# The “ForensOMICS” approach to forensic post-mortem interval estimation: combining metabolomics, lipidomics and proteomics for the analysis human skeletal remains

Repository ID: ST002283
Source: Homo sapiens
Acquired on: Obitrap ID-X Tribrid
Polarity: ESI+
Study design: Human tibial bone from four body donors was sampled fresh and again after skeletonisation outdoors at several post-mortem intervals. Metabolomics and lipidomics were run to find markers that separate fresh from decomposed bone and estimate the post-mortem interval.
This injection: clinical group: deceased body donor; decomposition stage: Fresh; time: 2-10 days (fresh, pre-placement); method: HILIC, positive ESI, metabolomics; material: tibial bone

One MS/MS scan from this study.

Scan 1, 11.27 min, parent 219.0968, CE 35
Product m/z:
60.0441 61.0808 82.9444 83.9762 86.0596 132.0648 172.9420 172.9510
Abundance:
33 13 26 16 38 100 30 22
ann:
[C2H6NO+ (loss of C6H9NO4)] - - - [C4H8NO+ (loss of C4H7NO4)] [C5H10NO3+ (loss of C3H5NO2)] - -
What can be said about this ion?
Composition C8H15N2O5+; not identified further. Likely class: Carboxylic acids and derivatives. Estimated probability 0.97.
Structure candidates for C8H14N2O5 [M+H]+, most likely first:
0.46 Serinyl-Hydroxyproline, NC(CO)C(=O)N1CC(O)CC1C(=O)O
0.54 something else
